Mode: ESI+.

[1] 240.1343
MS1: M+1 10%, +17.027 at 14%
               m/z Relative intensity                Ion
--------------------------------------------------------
           129.102               1000        C6H13N2O+
           240.135                240        precursor
            84.044                186          C4H6NO+
            84.081                146          C5H10N+
           222.124                121 C11H16N3O2+ (H2O lost)
           139.087                 35
-> Composition C11H18N3O3+; not identified further. Class: Carboxylic acids and derivatives. Elutes at 199 s. Energy setting: 32.

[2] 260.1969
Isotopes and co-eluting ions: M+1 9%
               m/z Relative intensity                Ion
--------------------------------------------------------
            84.081               1000          C5H10N+
           260.197                538        precursor
           129.102                261        C6H13N2O+
           243.170                205 C12H23N2O3+ (NH3 lost)
           147.113                158       C6H15N2O2+
           101.107                 60         C5H13N2+
           130.086                 42        C6H12NO2+
-> [M+H]+, C12H25N3O3, CC(C)CC(NC(=O)C(N)CCCCN)C(=O)O, H-Lys-Leu-OH [level 2] Ambiguous: Lysyl-Isoleucine (CCC(C)C(NC(=O)C(N)CCCCN)C(=O)O) fits too. (Organic acids and derivatives / Carboxylic acids and derivatives). Elutes at 199 s. Energy setting: 32.

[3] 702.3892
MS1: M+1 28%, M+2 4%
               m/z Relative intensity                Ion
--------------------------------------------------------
           702.390               1000        precursor
           571.295                332     C22H39N10O8+
            70.065                330           C4H8N+
           115.087                287        C5H11N2O+
           529.273                272      C21H37N8O8+
           112.087                221         C5H10N3+
           175.119                185       C6H15N4O2+
           288.203                124      C12H26N5O3+
           444.304                116
           271.182                103
           241.082                 92      C10H13N2O5+
           684.379                 92 C28H50N11O9+ (H2O lost)
            84.044                 89          C4H6NO+
           415.194                 88      C16H27N6O7+
           254.161                 82
           685.364                 82 C28H49N10O10+ (NH3 lost)
           231.097                 78       C9H15N2O5+
           102.055                 69         C4H8NO2+
           313.209                 68
           195.077                 63       C9H11N2O3+
           157.109                 60        C6H13N4O+
           113.071                 58         C5H9N2O+
-> Ion C28H52N11O10+, likely [M+H]+ of C28H51N11O10; structure open. Class: Polypeptides. Elutes at 200 s. Energy setting: 32.
Possible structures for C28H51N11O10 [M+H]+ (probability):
  CCC(C)C(NC(=O)C(CCCNC(=N)N)NC(=O)C(CCCNC(=N)N)NC(=O)C(CCC(=O)O)NC(=O)C(N)CCC(=O)O)C(=O)O (in silico): 7%
  CC(C)CC(NC(=O)C(CCCNC(=N)N)NC(=O)C(CCCNC(=N)N)NC(=O)C(CCC(=O)O)NC(=O)C(N)CCC(=O)O)C(=O)O (in silico): 5%
  something else: 88%

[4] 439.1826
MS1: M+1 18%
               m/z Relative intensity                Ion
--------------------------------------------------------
           136.076               1000         C8H10NO+
           147.076                757       C5H11N2O3+
           130.050                412         C5H8NO3+
           310.140                327      C14H20N3O5+
           293.113                140      C14H17N2O5+
            84.044                102          C4H6NO+
           276.087                 52       C14H14NO5+
           119.049                 47           C8H7O+
           202.086                 44       C12H12NO2+
           147.046                 41
           439.182                 40        precursor
           101.071                 34
-> Ion C19H27N4O8+, likely [M+H]+ of C19H26N4O8; structure open. Class: Carboxylic acids and derivatives. Elutes at 200 s. Energy setting: 32.
Possible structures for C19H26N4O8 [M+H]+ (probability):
  NC(=O)CCC(NC(=O)C(Cc1ccc(O)cc1)NC(=O)CCC(N)C(=O)O)C(=O)O (in silico): 22%
  something else: 78%

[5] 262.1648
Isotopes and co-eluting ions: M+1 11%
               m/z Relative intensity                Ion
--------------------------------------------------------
           262.165               1000        precursor
            85.028                688          C4H5O2+
           203.092                188 C9H15O5+ (C3H9N lost)
           103.039                166          C4H7O3+
           101.060                110          C5H9O2+
           159.065                 79         C7H11O4+
            60.081                 59          C3H10N+
           144.102                 35        C7H14NO2+
            83.049                 30           C5H7O+
-> Lipid: CAR 5:0;O (C12H23NO5, [M+H]+). Only the carbons, unsaturation and extra oxygens of the chain are known. Elutes at 201 s. Energy setting: 32.

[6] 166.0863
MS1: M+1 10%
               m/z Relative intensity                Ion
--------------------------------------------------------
           120.081               1000 C8H10N+ (CH2O2 lost)
           166.086                 41        precursor
           103.054                 32 C8H7+ (CH5NO2 lost)
           131.049                 32 C9H7O+ (H2O + NH3 lost)
-> [M+H]+ of Phenylalanine (C9H11NO2); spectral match. C(=O)(O)C(N)Cc1ccccc1. (Organic acids and derivatives / Carboxylic acids and derivatives). Elutes at 201 s. Energy setting: 32.

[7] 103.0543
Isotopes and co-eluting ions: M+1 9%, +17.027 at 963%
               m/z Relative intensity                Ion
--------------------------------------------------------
           103.054               1000        precursor
            53.039                142 C4H5+ (C4H2 lost)
            95.049                 31
            77.039                 28 C6H5+ (C2H2 lost)
            81.034                 13
            84.960                  8
            55.018                  6
            51.024                  6 C4H3+ (C4H4 lost)
-> Composition C8H7+; not identified further. Possibly formed in the source. Elutes at 201 s. Energy setting: 32.

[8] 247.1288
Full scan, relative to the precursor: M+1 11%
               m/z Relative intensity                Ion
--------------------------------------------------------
           118.086               1000        C5H12NO2+
            72.081                806          C4H10N+
           247.129                392        precursor
            84.045                387          C4H6NO+
           184.097                330 C9H14NO3+ (CH5NO2 lost)
           230.102                255 C10H16NO5+ (NH3 lost)
           130.050                223         C5H8NO3+
           156.103                 68 C8H14NO2+ (C2H5NO3 lost)
-> Composition C10H19N2O5+; not identified further. Class: Carboxylic acids and derivatives. Elutes at 201 s. Energy setting: 32.

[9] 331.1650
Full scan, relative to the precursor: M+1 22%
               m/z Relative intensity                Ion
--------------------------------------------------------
           120.081               1000          C8H10N+
           166.086                894        C9H12NO2+
           149.060                 33
           131.049                 30
-> Composition C18H23N2O4+; not identified further. Class: Carboxylic acids and derivatives. Elutes at 201 s. Energy setting: 32.

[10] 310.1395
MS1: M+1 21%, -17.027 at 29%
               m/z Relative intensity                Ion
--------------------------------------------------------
           136.076               1000         C8H10NO+
           147.076                809       C5H11N2O3+
           130.050                418         C5H8NO3+
           213.123                198 C10H17N2O3+ (C4H3NO2 lost)
            70.065                107           C4H8N+
           276.087                 96
           293.113                 86 C14H17N2O5+ (NH3 lost)
            84.045                 81          C4H6NO+
           147.046                 75
           119.049                 65           C8H7O+
           181.097                 53       C9H13N2O2+
           126.055                 42         C6H8NO2+
            91.054                 35
           101.071                 33
           116.070                 33
           195.113                 32
           107.049                 30
-> Composition C14H20N3O5+; not identified further. Class: Carboxylic acids and derivatives. Elutes at 201 s. Energy setting: 32.

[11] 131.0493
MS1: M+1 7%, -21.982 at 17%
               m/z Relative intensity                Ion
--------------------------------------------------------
           103.054               1000  C8H7+ (CO lost)
           131.049                 67        precursor
-> Composition C9H7O+; not identified further. Elutes at 201 s. Energy setting: 32.
Possible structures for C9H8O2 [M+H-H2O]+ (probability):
  Cinnamic acid, O=C(O)C=Cc1ccccc1: 30%
  something else: 70%

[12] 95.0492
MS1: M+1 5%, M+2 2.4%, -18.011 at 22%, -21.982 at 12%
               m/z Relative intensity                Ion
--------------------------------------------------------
            95.049               1000        precursor
            53.039                225 C4H5+ (C2H2O lost)
            67.055                 40  C5H7+ (CO lost)
            77.039                 33 C6H5+ (H2O lost)
            81.033                 20 C5H5O+ (CH2 lost)
            51.023                 13 C4H3+ (C2H4O lost)
            55.018                 13 C3H3O+ (C3H4 lost)
-> Composition C6H7O+; not identified further. Elutes at 201 s. Energy setting: 32.

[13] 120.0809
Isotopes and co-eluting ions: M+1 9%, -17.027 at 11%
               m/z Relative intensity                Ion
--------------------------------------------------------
           120.081               1000        precursor
           103.054                250 C8H7+ (NH3 lost)
            93.070                 72 C7H9+ (HCN lost)
            91.054                 23 C7H7+ (CH3N lost)
-> Composition C8H10N+; not identified further. Possibly formed in the source. Elutes at 202 s. Energy setting: 32.

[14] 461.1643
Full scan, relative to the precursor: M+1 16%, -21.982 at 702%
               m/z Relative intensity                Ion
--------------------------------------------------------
           461.164               1000        precursor
           332.122                432    C14H19N3NaO5+
           416.143                228 C18H23N3NaO7+ (CH3NO lost)
           169.058                197     C5H10N2NaO3+
           151.048                151      C5H8N2NaO2+
           152.032                128       C5H7NNaO3+
           444.138                110 C19H23N3NaO8+ (NH3 lost)
           297.084                 98      C11H13N4O6+
           315.095                 73    C14H16N2NaO5+
           333.106                 54    C14H18N2NaO6+
           443.156                 46 C19H24N4NaO7+ (H2O lost)
           371.120                 44 C14H19N4O8+ (C5H7Na lost)
           204.064                 41
           288.085                 35     C13H15NNaO5+
           399.116                 32 C18H20N2NaO7+ (CH6N2O lost)
           158.058                 28        C8H9NNaO+
           287.101                 27    C13H16N2NaO4+
           123.053                 17
           300.034                 14
-> Ion C19H26N4NaO8+, likely [M+Na]+ of C19H26N4O8; structure open. Elutes at 202 s. Energy setting: 32.
Possible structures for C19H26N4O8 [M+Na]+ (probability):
  NC(=O)CCC(NC(=O)C(Cc1ccc(O)cc1)NC(=O)CCC(N)C(=O)O)C(=O)O (in silico): 11%
  Glu-Tyr-Gln, NC(=O)CCC(NC(=O)C(Cc1ccc(O)cc1)NC(=O)C(N)CCC(=O)O)C(=O)O: 5%
  something else: 84%

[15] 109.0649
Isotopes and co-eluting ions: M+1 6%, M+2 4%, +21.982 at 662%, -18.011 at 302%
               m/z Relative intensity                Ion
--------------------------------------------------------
           109.065               1000        precursor
            94.041                436          C6H6O+•
            79.054                113 C6H7+ (CH2O lost)
            53.039                102 C4H5+ (C3H4O lost)
            81.070                 84  C6H9+ (CO lost)
            91.054                 48 C7H7+ (H2O lost)
           107.049                 45
            81.034                 45 C5H5O+ (C2H4 lost)
            67.054                 37 C5H7+ (C2H2O lost)
            81.061                 33
-> Ion C7H9O+, likely [M+H]+ of C7H8O; structure open. Elutes at 202 s. Energy setting: 32.

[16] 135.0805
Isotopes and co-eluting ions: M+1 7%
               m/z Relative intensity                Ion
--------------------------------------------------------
           135.080               1000        precursor
           103.054                772 C8H7+ (CH4O lost)
           105.070                345 C8H9+ (CH2O lost)
           117.070                145 C9H9+ (H2O lost)
            84.960                116
           115.054                 74
            91.054                 56 C7H7+ (C2H4O lost)
            93.070                 48 C7H9+ (C2H2O lost)
           107.049                 37 C7H7O+ (C2H4 lost)
           107.085                 37 C8H11+ (CO lost)
            87.100                 30
            79.054                 26
-> Composition C9H11O+; not identified further. Elutes at 202 s. Energy setting: 32.

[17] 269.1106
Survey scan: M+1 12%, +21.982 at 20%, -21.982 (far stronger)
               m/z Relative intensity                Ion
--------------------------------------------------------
           269.111               1000        precursor
           152.032                648       C5H7NNaO3+
           140.068                459      C5H11NNaO2+
           251.100                248 C10H16N2NaO4+ (H2O lost)
           170.043                115 C5H9NNaO4+ (C5H9NO lost)
           241.025                 69
           224.090                 65 C9H15NNaO4+ (CH3NO lost)
           233.090                 58
           251.012                 45
           223.012                 41
           252.083                 38 C10H15NNaO5+ (NH3 lost)
-> Ion C10H18N2NaO5+, likely [M+Na]+ of C10H18N2O5; structure open. Class: Carboxylic acids and derivatives. Elutes at 203 s. Energy setting: 32.
Possible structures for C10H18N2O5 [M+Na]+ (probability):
  gamma-glutamylvaline, CC(C)C(NC(=O)CCC(N)C(=O)O)C(=O)O: 9%
  CC(C)C(N)C(=O)OC(=O)CCC(N)C(=O)O: 7%
  something else: 84%

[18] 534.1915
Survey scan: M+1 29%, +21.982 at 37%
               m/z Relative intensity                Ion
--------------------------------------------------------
           369.112               1000
           222.044                467      C5H6F2N5O3+
           204.033                196      C5H4F2N5O2+
           240.054                101
           176.039                 65
            56.965                 64
           351.100                 41
           210.049                 39
-> Formula only (level 4): C23H25F2N7O6, [M+H]+. Elutes at 203 s. Energy setting: 32.

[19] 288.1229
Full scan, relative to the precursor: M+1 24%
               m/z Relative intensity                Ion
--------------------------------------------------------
           288.124               1000        precursor
           229.110                291      C14H15NO2+•
           214.086                122 C13H12NO2+ (C3H6O2 lost)
           273.101                 56      C15H15NO4+•
            70.065                 34           C4H8N+
           175.119                 26
           229.161                 14
           271.178                 11
            72.034                  9
            72.026                  9
-> Composition C16H18NO4+; not identified further. Elutes at 205 s. Energy setting: 32.

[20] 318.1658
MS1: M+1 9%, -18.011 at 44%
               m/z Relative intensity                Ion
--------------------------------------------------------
           205.082               1000       C7H13N2O5+
            86.096                628          C5H12N+
           159.077                250       C6H11N2O3+
           318.166                202        precursor
           229.118                167 C10H17N2O4+ (C3H7NO2 lost)
            90.055                130         C3H8NO2+
            70.029                 44          C3H4NO+
           187.071                 33
-> Ion C13H24N3O6+, likely [M+H]+ of C13H23N3O6; structure open. Class: Carboxylic acids and derivatives. Elutes at 206 s. Energy setting: 32.
Possible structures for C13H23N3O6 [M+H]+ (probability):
  Leu-Asp-Ala, CC(C)CC(N)C(=O)NC(CC(=O)O)C(=O)NC(C)C(=O)O: 7%
  Ile-Asp-Ala, CCC(C)C(N)C(=O)NC(CC(=O)O)C(=O)NC(C)C(=O)O: 7%
  something else: 86%

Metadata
MS platform: Thermo Q Exactive HF-X Orbitrap
Run details: run type: pooled QC; chromatography: Reversed phase; Acquity UPLC HSS T3 C18 (100 x 2.1mm, 1.8um); material: Seminal plasma
Title: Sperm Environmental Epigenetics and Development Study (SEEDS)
